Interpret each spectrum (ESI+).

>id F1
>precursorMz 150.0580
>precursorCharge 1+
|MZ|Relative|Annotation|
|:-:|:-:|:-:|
|150.058|13|precursor|
|133.031|76|C5H9O2S+ loss of NH3|
|128.019|13||
|104.053|97|C4H10NS+ loss of CH2O2|
|102.055|28|C4H8NO2+ loss of CH4S|
|100.024|7||
|87.027|10|C4H7S+ loss of CH5NO2|
|74.061|10|C3H8NO+ loss of C2H4OS|
|61.011|32|C2H5S+ loss of C3H7NO2|
|56.050|100|C3H6N+ loss of C2H6O2S|
Methionine, C5H11NO2S, [M+H]+, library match (level 2). SMILES CSCCC(N)C(=O)O. Retention 0.3 min.

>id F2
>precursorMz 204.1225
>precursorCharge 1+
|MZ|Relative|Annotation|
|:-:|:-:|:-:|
|204.122|36|precursor|
|145.049|13|C6H9O4+ (piece *CC(CC(=O)O)OC(C)=O)|
|86.032|5||
|85.029|100|C4H5O2+ acylcarnitine marker|
|60.081|15|C3H10N+ protonated trimethylamine|
[M]+ of Acetylcarnitine (C9H18NO4); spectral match. CC(=O)OC(CC(=O)O)C[N+](C)(C)C. Retention 0.3 min.

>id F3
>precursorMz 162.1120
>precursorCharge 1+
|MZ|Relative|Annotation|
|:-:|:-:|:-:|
|162.112|100|precursor|
|120.003|1||
|104.042|1||
|103.039|26|C4H7O3+ loss of C3H9N|
|102.091|6|C5H12NO+ loss of C2H4O2|
|85.029|5|C4H5O2+ loss of C3H11NO|
|60.081|20|C3H10N+ loss of C4H6O3|
Ion formula C7H16NO3+; adduct and structure open. Retention 0.2 min.

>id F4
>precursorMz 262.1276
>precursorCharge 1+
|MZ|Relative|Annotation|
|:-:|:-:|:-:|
|262.128|100|precursor|
|244.117|49|C11H18NO5+ loss of H2O|
|216.122|57|C10H18NO4+ loss of CH2O2|
|216.032|25||
|136.075|27|C8H10NO+ loss of C3H10O5|
|135.003|31||
|118.086|17|C5H12NO2+ loss of C6H8O4|
|85.029|93|C4H5O2+ loss of C7H15NO4|
|72.081|24|C4H10N+ loss of C7H10O6|
|60.081|18|C3H10N+|
[M+H]+ of CAR 4:1;O2, C11H19NO6 (rule-based lipid annotation). The places of the oxygens and of any double bond are not determined. Retention 0.3 min.

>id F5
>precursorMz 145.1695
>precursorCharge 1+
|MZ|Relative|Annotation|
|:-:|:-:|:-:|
|128.019|6||
|123.964|5||
|122.019|21||
|121.966|12||
|118.967|6||
|103.956|5||
|101.116|9||
|100.112|100|C6H14N+ loss of C2H7N|
|84.960|8||
|72.081|5|C4H10N+ loss of C4H11N|
Likely formula C8H20N2 ([M+H]+, ion C8H21N2+). Likely class: Organonitrogen compounds. Retention 0.1 min.

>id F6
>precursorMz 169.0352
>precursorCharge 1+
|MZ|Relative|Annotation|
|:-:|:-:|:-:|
|169.035|100|precursor|
|152.009|7||
|151.047|1||
|144.040|1||
|141.040|22|C4H5N4O2+ loss of CO|
|126.030|14|C4H4N3O2+ loss of HNCO|
|124.087|2||
|99.019|1|C3H3N2O2+ loss of C2H2N2O|
|98.035|2|C3H4N3O+ loss of C2HNO2|
|70.040|2||
Neutral formula C5H4N4O3 ([M+H]+); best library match Uric acid, SMILES O=c1[nH]c(=O)c2[nH]c(=O)[nH]c2[nH]1. Stereochemistry is not determined. Retention 0.3 min.

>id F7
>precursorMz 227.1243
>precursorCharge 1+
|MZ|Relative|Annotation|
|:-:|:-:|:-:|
|169.985|12||
|115.069|5||
|114.066|100|C4H8N3O+ loss of C4H7N3O|
|90.977|13||
|70.066|12|C4H8N+ loss of C4H7N5O2|
Ion formula C8H15N6O2+; adduct and structure open. Retention 0.3 min.

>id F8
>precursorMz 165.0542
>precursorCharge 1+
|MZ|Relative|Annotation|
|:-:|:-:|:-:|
|165.054|4|precursor|
|147.048|6||
|147.044|12|C9H7O2+ loss of H2O|
|142.967|5||
|124.047|8||
|123.044|100|C7H7O2+ loss of C2H2O|
|119.049|36|C8H7O+ loss of CH2O2|
|102.970|12||
|95.049|25|C6H7O+ loss of C3H2O2|
|84.960|45||
Ion formula C9H9O3+; adduct and structure open. Retention 0.4 min.

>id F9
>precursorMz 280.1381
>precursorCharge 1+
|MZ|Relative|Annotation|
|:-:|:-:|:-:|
|263.131|16||
|262.128|100|C11H20NO6+ loss of H2O|
|244.117|44|C11H18NO5+ loss of 2 H2O|
|234.133|13|C10H20NO5+ loss of CH2O2|
|216.122|49|C10H18NO4+ loss of CH2O2 + H2O|
|198.112|11|C10H16NO3+ loss of CH6O4|
|162.050|14||
|130.086|11|C6H12NO2+ loss of C5H10O5|
|118.086|25|C5H12NO2+ loss of C6H10O5|
|72.081|21|C4H10N+|
Likely formula C11H21NO7 ([M+H]+, ion C11H22NO7+). Retention 0.3 min.
Ranked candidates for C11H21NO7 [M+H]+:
N-(1-Deoxy-1-fructosyl)valine, CC(C)C(NCC1(O)OC(CO)C(O)C1O)C(=O)O 0.15
CC(C)C(NCC(=O)C(O)C(O)C(O)CO)C(=O)O 0.08
N-(1-deoxy-fructopyranos-1-yl)-valine betaine, CC(C)C(NCC1(O)OCC(O)C(O)C1O)C(=O)O 0.07
other 0.70

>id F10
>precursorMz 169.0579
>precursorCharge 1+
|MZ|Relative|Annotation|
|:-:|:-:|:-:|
|169.058|10|precursor|
|152.051|7||
|152.031|43|C5H7NNaO3+ loss of NH3|
|151.047|100|C5H8N2NaO2+ loss of H2O|
|141.040|8||
|126.030|5||
|124.087|77||
|124.037|5|C4H7NNaO2+ loss of CH3NO|
|109.076|20||
|96.068|7||
Glutamine, NC(=O)CCC(N)C(=O)O; C5H10N2O3, [M+Na]+. No standard was run. Retention 0.3 min.
Ranked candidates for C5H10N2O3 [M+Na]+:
Glutamine, NC(=O)CCC(N)C(=O)O 0.94
other 0.06

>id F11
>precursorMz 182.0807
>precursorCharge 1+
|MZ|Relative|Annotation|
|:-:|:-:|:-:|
|166.057|5||
|165.054|42|C9H9O3+ loss of NH3|
|147.044|21|C9H7O2+ loss of H2O + NH3|
|137.079|11||
|136.075|100|C8H10NO+ loss of CH2O2|
|123.044|37|C7H7O2+ loss of C2H5NO|
|119.049|22|C8H7O+ loss of CH5NO2|
|113.964|14||
|91.054|7|C7H7+ loss of C2H5NO3|
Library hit: Tyrosine; C9H11NO3; [M+H]+; NC(Cc1ccc(O)cc1)C(=O)O. Retention 0.4 min.

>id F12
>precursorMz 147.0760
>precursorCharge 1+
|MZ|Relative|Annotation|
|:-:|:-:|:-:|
|147.076|5|precursor|
|131.053|5||
|130.086|5||
|130.050|79|C5H8NO3+ loss of NH3|
|102.055|8|C4H8NO2+ loss of CH3NO|
|101.071|5|C4H9N2O+ loss of CH2O2|
|85.048|5||
|84.081|14||
|84.045|100|C4H6NO+ loss of CH5NO2|
Glutamine, C5H10N2O3, [M+H]+, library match (level 2). SMILES NC(=O)CCC(N)C(=O)O. Retention 0.3 min.

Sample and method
Sample origin: Homo sapiens
Acquired on: Q Exactive
Study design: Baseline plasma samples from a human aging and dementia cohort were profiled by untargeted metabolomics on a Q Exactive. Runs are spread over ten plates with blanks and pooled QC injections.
Material: blood plasma
Title: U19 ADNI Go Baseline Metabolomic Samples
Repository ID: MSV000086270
